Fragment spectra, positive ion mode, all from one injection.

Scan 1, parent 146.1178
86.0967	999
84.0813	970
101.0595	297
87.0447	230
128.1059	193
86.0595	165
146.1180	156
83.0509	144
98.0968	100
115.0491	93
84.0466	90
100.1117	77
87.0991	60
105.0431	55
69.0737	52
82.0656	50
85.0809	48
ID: Composition C7H16NO2+; not identified further. (p = 0.99). Observed at 0.3 min.
Peak assignments: 146.1180 C7H16NO2+ (precursor); 101.0595 C5H9O2+ loss of C2H7N; 100.1117 C6H14N+ loss of CH2O2; 98.0968 C6H12N+ loss of CH4O2; 87.0447 C4H7O2+ loss of C3H9N; 86.0967 C5H12N+ loss of C2H4O2; 86.0595 C4H8NO+ loss of C3H8O; 84.0813 C5H10N+ loss of C2H6O2; 82.0656 C5H8N+ loss of C2H8O2

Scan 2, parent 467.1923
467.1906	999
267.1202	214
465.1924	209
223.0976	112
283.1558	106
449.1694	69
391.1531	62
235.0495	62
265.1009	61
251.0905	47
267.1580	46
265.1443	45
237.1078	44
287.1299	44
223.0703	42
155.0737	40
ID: No confident match or formula. Observed at 1.8 min.

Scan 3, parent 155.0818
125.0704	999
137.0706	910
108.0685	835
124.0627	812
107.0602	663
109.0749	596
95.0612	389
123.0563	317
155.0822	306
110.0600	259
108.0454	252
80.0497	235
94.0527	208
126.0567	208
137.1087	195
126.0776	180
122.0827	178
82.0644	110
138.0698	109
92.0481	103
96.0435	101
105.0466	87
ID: Ion C7H11N2O2+, likely [M+H]+ of C7H10N2O2; structure open. (p = 0.98). Observed at 0.4 min.
Peak assignments: 155.0822 C7H11N2O2+ (precursor); 137.0706 C7H9N2O+ loss of H2O; 125.0704 C6H9N2O+ loss of CH2O; 124.0627 C6H8N2O+•; 123.0563 C6H7N2O+ loss of CH4O; 110.0600 C6H8NO+ loss of CH3NO; 108.0685 C6H8N2+•; 108.0454 C6H6NO+ loss of CH5NO; 107.0602 C6H7N2+ loss of CH4O2; 95.0612 C5H7N2+ loss of C2H4O2; 94.0527 C5H6N2+•; 82.0644 C5H8N+ loss of C2H3NO2; 80.0497 C5H6N+ loss of C2H5NO2

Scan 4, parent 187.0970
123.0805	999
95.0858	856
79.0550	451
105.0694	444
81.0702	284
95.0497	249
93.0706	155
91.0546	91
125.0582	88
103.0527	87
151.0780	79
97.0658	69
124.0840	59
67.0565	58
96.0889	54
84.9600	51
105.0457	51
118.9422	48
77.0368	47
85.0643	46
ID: Ion C9H15O4+, likely [M+H]+ of C9H14O4; structure open. (p = 0.99). Observed at 2.6 min.
Peak assignments: 123.0805 C8H11O+ loss of CH2O2 + H2O; 105.0694 C8H9+ loss of CH6O4; 97.0658 C6H9O+ loss of C3H6O3; 95.0858 C7H11+ loss of C2H4O4; 95.0497 C6H7O+ loss of C3H8O3; 93.0706 C7H9+ loss of C2H6O4; 91.0546 C7H7+ loss of C2H8O4; 85.0643 C5H9O+ loss of C4H6O3; 81.0702 C6H9+ loss of C3H6O4; 79.0550 C6H7+ loss of C3H8O4

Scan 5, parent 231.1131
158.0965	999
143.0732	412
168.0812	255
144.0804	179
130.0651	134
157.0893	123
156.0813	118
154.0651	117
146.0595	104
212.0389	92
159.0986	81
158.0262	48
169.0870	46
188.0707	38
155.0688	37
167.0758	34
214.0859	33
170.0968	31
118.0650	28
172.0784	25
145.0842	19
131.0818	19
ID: [M+H]+ of Tetrahydroharman-3-carboxylic acid (C13H14N2O2); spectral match. CC1NC(C(=O)O)Cc2c1[nH]c1ccccc21. (Harmala alkaloids). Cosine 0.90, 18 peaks. Observed at 1.8 min.
Peak assignments: 214.0859 C13H12NO2+ loss of NH3; 188.0707 C11H10NO2+ loss of C2H5N; 170.0968 C12H12N+ loss of CH3NO2; 168.0812 C12H10N+ loss of CH5NO2; 158.0965 C11H12N+ loss of C2H3NO2; 157.0893 C11H11N+•; 156.0813 C11H10N+ loss of C2H5NO2; 154.0651 C11H8N+ loss of C2H7NO2; 146.0595 C9H8NO+ loss of C4H7NO; 144.0804 C10H10N+ loss of C3H5NO2; 143.0732 C10H9N+•; 130.0651 C9H8N+ indolylmethyl (quinolinium); 118.0650 C8H8N+ loss of C5H7NO2

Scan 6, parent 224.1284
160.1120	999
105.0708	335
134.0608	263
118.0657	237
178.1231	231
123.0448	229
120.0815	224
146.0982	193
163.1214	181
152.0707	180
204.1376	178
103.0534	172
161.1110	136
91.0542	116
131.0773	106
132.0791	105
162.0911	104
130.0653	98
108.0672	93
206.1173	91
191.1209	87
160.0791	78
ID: Composition C12H18NO3+; not identified further. Likely class: Carboxylic acids and derivatives. (p = 1.00). Observed at 0.7 min.
Peak assignments: 206.1173 C12H16NO2+ loss of H2O; 178.1231 C11H16NO+ loss of CH2O2; 162.0911 C10H12NO+ loss of C2H6O2; 160.1120 C11H14N+ loss of CH2O2 + H2O; 152.0707 C8H10NO2+ loss of C4H8O; 134.0608 C8H8NO+ loss of C4H10O2; 130.0653 C9H8N+ loss of C3H10O3; 123.0448 C7H7O2+ loss of C5H11NO; 120.0815 C8H10N+ loss of C4H8O3; 118.0657 C8H8N+ loss of C4H10O3; 105.0708 C8H9+ loss of C4H9NO3; 91.0542 C7H7+ loss of C5H11NO3

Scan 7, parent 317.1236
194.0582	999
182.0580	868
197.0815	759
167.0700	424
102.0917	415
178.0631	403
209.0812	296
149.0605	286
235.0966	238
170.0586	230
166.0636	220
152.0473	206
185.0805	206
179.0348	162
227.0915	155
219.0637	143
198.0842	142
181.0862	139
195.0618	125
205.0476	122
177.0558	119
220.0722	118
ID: Ion C14H21O8+, likely [M+H]+ of C14H20O8; structure open. (p = 0.92). Observed at 2.5 min.
Peak assignments: 235.0966 C13H15O4+ loss of CH6O4; 227.0915 C11H15O5+ loss of C3H6O3; 209.0812 C11H13O4+ loss of C3H8O4; 197.0815 C10H13O4+ loss of C4H8O4; 194.0582 C10H10O4+•; 185.0805 C9H13O4+ loss of C5H8O4; 182.0580 C9H10O4+•; 181.0862 C10H13O3+ loss of C4H8O5; 178.0631 C10H10O3+•; 170.0586 C8H10O4+•; 167.0700 C9H11O3+ loss of C5H10O5; 166.0636 C9H10O3+•; 152.0473 C8H8O3+•; 149.0605 C9H9O2+ loss of C5H12O6

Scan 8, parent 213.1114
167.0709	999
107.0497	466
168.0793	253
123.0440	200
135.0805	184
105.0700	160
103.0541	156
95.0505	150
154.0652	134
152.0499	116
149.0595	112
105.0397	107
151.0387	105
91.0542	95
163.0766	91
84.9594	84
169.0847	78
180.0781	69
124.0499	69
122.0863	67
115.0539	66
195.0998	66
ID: Ion C11H17O4+, likely [M+H]+ of C11H16O4; structure open. Likely class: Phenols. (p = 0.96). Observed at 2.4 min.
Peak assignments: 168.0793 C9H12O3+•; 167.0709 C9H11O3+ loss of C2H6O; 163.0766 C10H11O2+ loss of CH6O2; 151.0387 C8H7O3+ loss of C3H10O; 149.0595 C9H9O2+ loss of C2H8O2; 135.0805 C9H11O+ loss of C2H6O3; 123.0440 C7H7O2+ loss of C4H10O2; 115.0539 C9H7+ loss of C2H10O4; 107.0497 C7H7O+ loss of C4H10O3; 105.0700 C8H9+ loss of C3H8O4; 103.0541 C8H7+ loss of C3H10O4; 91.0542 C7H7+ loss of C4H10O4

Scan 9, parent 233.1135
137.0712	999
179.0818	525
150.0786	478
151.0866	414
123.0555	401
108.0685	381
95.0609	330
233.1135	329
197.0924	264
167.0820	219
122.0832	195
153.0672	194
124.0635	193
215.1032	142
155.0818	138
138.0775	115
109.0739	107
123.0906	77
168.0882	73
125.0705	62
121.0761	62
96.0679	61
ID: Ion C9H17N2O5+, likely [M+H]+ of C9H16N2O5; structure open. (p = 0.94). Observed at 0.3 min.
Candidates for C9H16N2O5 [M+H]+, with the chance of each: CC(O)c1ncc(C(O)C(O)C(O)CO)[nH]1: 0.45; other: 0.55
Peak assignments: 233.1135 C9H17N2O5+ (precursor); 215.1032 C9H15N2O4+ loss of H2O; 197.0924 C9H13N2O3+ loss of 2 H2O; 179.0818 C9H11N2O2+ loss of 3 H2O; 167.0820 C8H11N2O2+ loss of CH6O3; 155.0818 C7H11N2O2+ loss of C2H6O3; 151.0866 C8H11N2O+ loss of CH6O4; 150.0786 C8H10N2O+•; 137.0712 C7H9N2O+ loss of C2H8O4; 125.0705 C6H9N2O+ loss of C3H8O4; 124.0635 C6H8N2O+•; 123.0555 C6H7N2O+ loss of C3H10O4; 122.0832 C7H10N2+•; 121.0761 C7H9N2+ loss of C2H8O5; 108.0685 C6H8N2+•; 95.0609 C5H7N2+ loss of C4H10O5

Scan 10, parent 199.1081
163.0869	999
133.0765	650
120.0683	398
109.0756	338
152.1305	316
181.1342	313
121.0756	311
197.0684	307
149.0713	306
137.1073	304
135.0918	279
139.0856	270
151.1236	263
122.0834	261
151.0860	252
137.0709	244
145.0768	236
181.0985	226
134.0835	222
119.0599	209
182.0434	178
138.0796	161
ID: Ion C9H15N2O3+, likely [M+H]+ of C9H14N2O3; structure open. (p = 0.99). Observed at 0.5 min.
Candidates for C9H14N2O3 [M+H]+, with the chance of each: 2-Methyl-3-(2',3',4'-trihydroxybutyl)pyrazine, Cc1nccnc1CC(O)C(O)CO: 0.18; other: 0.82
Peak assignments: 163.0869 C9H11N2O+ loss of 2 H2O; 151.0860 C8H11N2O+ loss of CH4O2; 149.0713 C8H9N2O+ loss of CH6O2; 145.0768 C9H9N2+ loss of 3 H2O; 138.0796 C7H10N2O+•; 137.1073 C8H13N2+ loss of CH2O3; 137.0709 C7H9N2O+ loss of C2H6O2; 135.0918 C8H11N2+ loss of CH2O2 + H2O; 134.0835 C8H10N2+•; 133.0765 C8H9N2+ loss of CH6O3; 122.0834 C7H10N2+•; 121.0756 C7H9N2+ loss of C2H6O3; 120.0683 C7H8N2+•; 119.0599 C7H7N2+ loss of C2H8O3; 109.0756 C6H9N2+ loss of C3H6O3

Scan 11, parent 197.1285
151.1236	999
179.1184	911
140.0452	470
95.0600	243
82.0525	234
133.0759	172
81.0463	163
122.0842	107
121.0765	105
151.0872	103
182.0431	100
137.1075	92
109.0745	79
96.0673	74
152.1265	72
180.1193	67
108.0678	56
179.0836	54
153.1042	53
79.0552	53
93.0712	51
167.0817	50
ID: Ion C10H17N2O2+, likely [M+H]+ of C10H16N2O2; structure open. (p = 0.92). Observed at 0.8 min.
Peak assignments: 179.1184 C10H15N2O+ loss of H2O; 167.0817 C8H11N2O2+ loss of C2H6; 151.1236 C9H15N2+ loss of CH2O2; 151.0872 C8H11N2O+ loss of C2H6O; 137.1075 C8H13N2+ loss of C2H4O2; 133.0759 C8H9N2+ loss of C2H8O2; 122.0842 C7H10N2+•; 121.0765 C7H9N2+ loss of C3H8O2; 95.0600 C5H7N2+ loss of C5H10O2; 79.0552 C6H7+ loss of C4H10N2O2

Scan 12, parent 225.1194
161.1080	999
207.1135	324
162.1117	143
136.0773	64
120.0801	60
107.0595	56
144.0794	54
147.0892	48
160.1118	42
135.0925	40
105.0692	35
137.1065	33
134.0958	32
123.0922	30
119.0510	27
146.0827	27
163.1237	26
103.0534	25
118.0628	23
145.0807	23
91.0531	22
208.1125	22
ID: No confident match or formula. Observed at 0.9 min.

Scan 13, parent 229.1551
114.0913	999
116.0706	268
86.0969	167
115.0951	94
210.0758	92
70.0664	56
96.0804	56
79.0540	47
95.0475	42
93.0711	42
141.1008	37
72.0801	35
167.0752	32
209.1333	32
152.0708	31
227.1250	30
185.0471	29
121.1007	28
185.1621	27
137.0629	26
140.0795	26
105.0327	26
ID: Ion C11H21N2O3+, likely [M+H]+ of C11H20N2O3; structure open. (p = 0.93). Observed at 1.1 min.
Peak assignments: 116.0706 C5H10NO2+ loss of C6H11NO; 114.0913 C6H12NO+ loss of C5H9NO2; 96.0804 C6H10N+ loss of C5H11NO3; 86.0969 C5H12N+ loss of C6H9NO3; 79.0540 C6H7+ loss of C5H14N2O3

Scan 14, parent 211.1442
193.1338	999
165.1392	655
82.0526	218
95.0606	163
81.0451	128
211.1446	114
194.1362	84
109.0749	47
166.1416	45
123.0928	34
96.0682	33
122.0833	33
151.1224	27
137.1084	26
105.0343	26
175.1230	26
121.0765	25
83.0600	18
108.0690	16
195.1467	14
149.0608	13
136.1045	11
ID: Ion C11H19N2O2+, likely [M+H]+ of C11H18N2O2; structure open. (p = 0.99). Observed at 2.2 min.
Candidates for C11H18N2O2 [M+H]+, with the chance of each: 8-(1H-imidazol-5-yl)octanoic acid, O=C(O)CCCCCCCc1cnc[nH]1: 0.44; other: 0.56
Peak assignments: 211.1446 C11H19N2O2+ (precursor); 193.1338 C11H17N2O+ loss of H2O; 165.1392 C10H17N2+ loss of CH2O2; 95.0606 C5H7N2+ loss of C6H12O2; 81.0451 C4H5N2+ loss of C7H14O2

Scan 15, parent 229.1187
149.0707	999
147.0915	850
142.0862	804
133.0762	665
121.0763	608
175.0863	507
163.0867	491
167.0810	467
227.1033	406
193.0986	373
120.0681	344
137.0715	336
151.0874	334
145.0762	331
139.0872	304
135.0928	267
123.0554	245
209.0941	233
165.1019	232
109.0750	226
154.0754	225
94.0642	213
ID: Ion C10H17N2O4+, likely [M+H]+ of C10H16N2O4; structure open. Likely class: Diazines. (p = 0.99). Observed at 0.4 min.
Peak assignments: 175.0863 C10H11N2O+ loss of 3 H2O; 167.0810 C8H11N2O2+ loss of C2H6O2; 165.1019 C9H13N2O+ loss of CH2O2 + H2O; 163.0867 C9H11N2O+ loss of CH6O3; 151.0874 C8H11N2O+ loss of C2H6O3; 149.0707 C8H9N2O+ loss of C2H8O3; 147.0915 C9H11N2+ loss of CH6O4; 145.0762 C9H9N2+ loss of CH8O4; 142.0862 C7H12NO2+ loss of C3H5NO2; 139.0872 C7H11N2O+ loss of C3H6O3; 137.0715 C7H9N2O+ loss of C3H8O3; 135.0928 C8H11N2+ loss of C2H6O4; 133.0762 C8H9N2+ loss of C2H8O4; 123.0554 C6H7N2O+ loss of C4H10O3; 121.0763 C7H9N2+ loss of C3H8O4; 120.0681 C7H8N2+•

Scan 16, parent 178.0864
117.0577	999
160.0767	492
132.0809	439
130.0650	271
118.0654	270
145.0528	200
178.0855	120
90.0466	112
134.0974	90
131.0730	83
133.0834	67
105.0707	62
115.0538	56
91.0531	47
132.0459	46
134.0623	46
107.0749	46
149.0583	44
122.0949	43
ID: Ion C10H12NO2+, likely [M+H]+ of C10H11NO2; structure open. Likely class: Pyridines and derivatives. (p = 0.93). Observed at 2.0 min.
Candidates for C10H11NO2 [M+H]+, with the chance of each: 5,6,7,8-tetrahydroquinoline-8-carboxylic acid, O=C(O)C1CCCc2cccnc21: 0.14; other: 0.86
Peak assignments: 178.0855 C10H12NO2+ (precursor); 160.0767 C10H10NO+ loss of H2O; 145.0528 C9H7NO+•; 134.0974 C9H12N+ loss of CO2; 132.0809 C9H10N+ loss of CH2O2; 130.0650 C9H8N+ loss of CH4O2; 118.0654 C8H8N+ loss of C2H4O2; 117.0577 C8H7N+•; 115.0538 C9H7+ loss of CH5NO2; 105.0707 C8H9+ loss of C2H3NO2; 90.0466 C7H6+•

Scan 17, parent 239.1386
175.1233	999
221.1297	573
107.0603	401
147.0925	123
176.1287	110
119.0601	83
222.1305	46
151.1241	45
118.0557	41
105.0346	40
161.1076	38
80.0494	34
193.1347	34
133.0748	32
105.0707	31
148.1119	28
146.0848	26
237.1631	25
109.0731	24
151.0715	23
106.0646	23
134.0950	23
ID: Ion C12H19N2O3+, likely [M+H]+ of C12H18N2O3; structure open. (p = 0.97). Observed at 2.4 min.
Peak assignments: 221.1297 C12H17N2O2+ loss of H2O; 175.1233 C11H15N2+ loss of CH2O2 + H2O; 151.1241 C9H15N2+ loss of C3H4O3; 147.0925 C9H11N2+ loss of C3H8O3; 119.0601 C7H7N2+ loss of C5H12O3; 107.0603 C6H7N2+ loss of C6H12O3

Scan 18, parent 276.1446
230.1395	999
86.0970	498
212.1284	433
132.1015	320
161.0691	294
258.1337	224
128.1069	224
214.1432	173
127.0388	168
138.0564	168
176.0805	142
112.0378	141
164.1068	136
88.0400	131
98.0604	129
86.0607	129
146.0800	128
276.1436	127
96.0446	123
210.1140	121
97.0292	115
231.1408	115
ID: Composition C12H22NO6+; not identified further. Likely class: Carboxylic acids and derivatives. (p = 0.98). Observed at 0.4 min.
Peak assignments: 276.1436 C12H22NO6+ (precursor); 258.1337 C12H20NO5+ loss of H2O; 230.1395 C11H20NO4+ loss of CH2O2; 214.1432 C11H20NO3+ loss of CH2O3; 212.1284 C11H18NO3+ loss of CH2O2 + H2O; 164.1068 C10H14NO+ loss of C2H8O5; 132.1015 C6H14NO2+ loss of C6H8O4; 128.1069 C7H14NO+ loss of C5H8O5; 127.0388 C6H7O3+ loss of C6H15NO3; 98.0604 C5H8NO+ loss of C7H14O5; 97.0292 C5H5O2+ loss of C7H17NO4; 96.0446 C5H6NO+ loss of C7H16O5; 88.0400 C3H6NO2+ loss of C9H16O4; 86.0970 C5H12N+ loss of C7H10O6; 86.0607 C4H8NO+ loss of C8H14O5

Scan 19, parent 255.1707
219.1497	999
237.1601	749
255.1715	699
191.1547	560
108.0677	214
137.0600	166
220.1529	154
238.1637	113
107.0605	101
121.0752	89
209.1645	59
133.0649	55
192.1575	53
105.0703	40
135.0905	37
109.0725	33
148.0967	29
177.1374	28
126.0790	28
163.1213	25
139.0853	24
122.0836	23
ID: Composition C13H23N2O3+; not identified further. (p = 0.98). Observed at 2.5 min.
Peak assignments: 255.1715 C13H23N2O3+ (precursor); 237.1601 C13H21N2O2+ loss of H2O; 219.1497 C13H19N2O+ loss of 2 H2O; 209.1645 C12H21N2O+ loss of CH2O2; 191.1547 C12H19N2+ loss of CH2O2 + H2O; 137.0600 C8H9O2+ loss of C5H14N2O; 133.0649 C9H9O+ loss of C4H14N2O2; 108.0677 C6H8N2+•; 107.0605 C6H7N2+ loss of C7H16O3; 105.0703 C8H9+ loss of C5H14N2O3

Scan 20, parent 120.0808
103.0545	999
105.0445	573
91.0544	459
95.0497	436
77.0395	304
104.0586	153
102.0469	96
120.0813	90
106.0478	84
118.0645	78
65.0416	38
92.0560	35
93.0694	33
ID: Composition C8H10N+; not identified further. May be an in-source fragment. (p = 1.00). Observed at 0.5 min.
Peak assignments: 120.0813 C8H10N+ (precursor); 103.0545 C8H7+ loss of NH3; 91.0544 C7H7+ loss of CH3N; 77.0395 C6H5+ loss of C2H5N

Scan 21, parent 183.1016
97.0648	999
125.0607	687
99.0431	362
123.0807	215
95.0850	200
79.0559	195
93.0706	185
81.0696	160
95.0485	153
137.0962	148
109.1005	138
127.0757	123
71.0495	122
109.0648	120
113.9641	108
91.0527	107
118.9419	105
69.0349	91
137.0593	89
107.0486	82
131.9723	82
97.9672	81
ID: Composition C10H15O3+; not identified further. May be an in-source fragment. (p = 1.00). Observed at 1.5 min.
Peak assignments: 137.0962 C9H13O+ loss of CH2O2; 137.0593 C8H9O2+ loss of C2H6O; 127.0757 C7H11O2+ loss of C3H4O; 125.0607 C7H9O2+ loss of C3H6O; 123.0807 C8H11O+ loss of C2H4O2; 109.1005 C8H13+ loss of C2H2O3; 109.0648 C7H9O+ loss of C3H6O2; 107.0486 C7H7O+ loss of C3H8O2; 97.0648 C6H9O+ loss of C4H6O2; 95.0850 C7H11+ loss of C3H4O3; 95.0485 C6H7O+ loss of C4H8O2; 93.0706 C7H9+ loss of C3H6O3; 81.0696 C6H9+ loss of C4H6O3; 71.0495 C4H7O+ loss of C6H8O2

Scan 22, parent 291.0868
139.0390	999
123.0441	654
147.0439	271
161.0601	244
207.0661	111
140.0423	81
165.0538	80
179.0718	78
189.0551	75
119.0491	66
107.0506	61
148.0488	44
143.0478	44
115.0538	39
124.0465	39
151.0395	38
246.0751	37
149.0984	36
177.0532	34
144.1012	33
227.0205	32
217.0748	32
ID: epicatechin, C15H14O6, [M+H]+, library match (level 2). SMILES Oc1cc(O)c2c(c1)OC(c1ccc(O)c(O)c1)C(O)C2 Could also be 3`,4,4`,5,7-Pentahydroxyflavan (Oc1cc(O)c2c(c1)OC(c1ccc(O)c(O)c1)CC2O). Observed at 1.6 min.
Peak assignments: 207.0661 C11H11O4+ loss of C4H4O2; 189.0551 C11H9O3+ loss of C4H6O3; 161.0601 C10H9O2+ loss of C5H6O4; 151.0395 C8H7O3+ loss of C7H8O3; 147.0439 C9H7O2+ loss of C6H8O4; 139.0390 C7H7O3+ loss of C8H8O3; 123.0441 C7H7O2+ loss of C8H8O4; 119.0491 C8H7O+ loss of C7H8O5; 115.0538 C9H7+ loss of C6H8O6

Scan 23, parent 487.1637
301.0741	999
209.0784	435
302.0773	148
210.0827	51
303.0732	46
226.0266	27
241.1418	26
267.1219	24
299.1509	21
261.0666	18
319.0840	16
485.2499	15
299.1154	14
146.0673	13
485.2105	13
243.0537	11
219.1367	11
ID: Unassigned. Observed at 2.7 min.

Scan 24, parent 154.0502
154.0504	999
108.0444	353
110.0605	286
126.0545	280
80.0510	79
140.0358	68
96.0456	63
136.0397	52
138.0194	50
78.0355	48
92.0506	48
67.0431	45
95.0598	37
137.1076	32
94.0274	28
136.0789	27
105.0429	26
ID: Ion C7H8NO3+, likely [M+H]+ of C7H7NO3; structure open. (p = 0.97). Observed at 0.6 min.
Candidates for C7H7NO3 [M+H]+, with the chance of each: 1-Methyl-6-oxo-1,6-dihydropyridine-3-carboxylic acid, Cn1cc(C(=O)O)ccc1=O: 0.18; other: 0.82
Peak assignments: 154.0504 C7H8NO3+ (precursor); 138.0194 C6H4NO3+ loss of CH4; 136.0397 C7H6NO2+ loss of H2O; 126.0545 C6H8NO2+ loss of CO; 110.0605 C6H8NO+ loss of CO2; 108.0444 C6H6NO+ loss of CH2O2; 92.0506 C6H6N+ loss of CH2O3

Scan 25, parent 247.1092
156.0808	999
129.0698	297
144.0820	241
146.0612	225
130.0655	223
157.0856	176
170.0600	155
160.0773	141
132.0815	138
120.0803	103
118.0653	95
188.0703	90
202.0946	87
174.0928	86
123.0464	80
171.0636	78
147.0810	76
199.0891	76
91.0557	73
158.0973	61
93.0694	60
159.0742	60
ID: Ion C13H15N2O3+, likely [M+H]+ of C13H14N2O3; structure open. (p = 0.95). Observed at 1.4 min.
Candidates for C13H14N2O3 [M+H]+, with the chance of each: O=C(O)C1Cc2c([nH]c3ccccc23)C(CO)N1: 0.38; 3-(2-acetyl-1H-indol-3-yl)-2-aminopropanoic acid, CC(=O)c1[nH]c2ccccc2c1CC(N)C(=O)O: 0.04; 3-(3-acetylindol-3-yl)-2-aminopropanoic acid, CC(=O)C1(CC(N)C(=O)O)C=Nc2ccccc21: 0.03; other: 0.55
Peak assignments: 188.0703 C11H10NO2+ loss of C2H5NO; 170.0600 C11H8NO+ loss of C2H7NO2; 158.0973 C11H12N+ loss of C2H3NO3; 156.0808 C11H10N+ loss of C2H5NO3; 147.0810 C10H11O+ loss of C3H4N2O2; 146.0612 C9H8NO+ loss of C4H7NO2; 132.0815 C9H10N+ loss of C4H5NO3; 130.0655 C9H8N+ loss of C4H7NO3; 129.0698 C10H9+ loss of C3H6N2O3; 120.0803 C8H10N+ loss of C5H5NO3; 118.0653 C8H8N+ loss of C5H7NO3; 93.0694 C7H9+ loss of C6H6N2O3

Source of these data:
Organism or sample type: Mus musculus
Instrument: impact
Preparation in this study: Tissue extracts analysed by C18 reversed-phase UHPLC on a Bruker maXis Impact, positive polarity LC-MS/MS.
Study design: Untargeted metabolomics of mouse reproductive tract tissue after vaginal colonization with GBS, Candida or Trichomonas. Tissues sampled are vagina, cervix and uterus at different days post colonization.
Run details: method: C18 RP-UHPLC positive maXis Impact; treatment: Trichomonas colonization; material: vagina
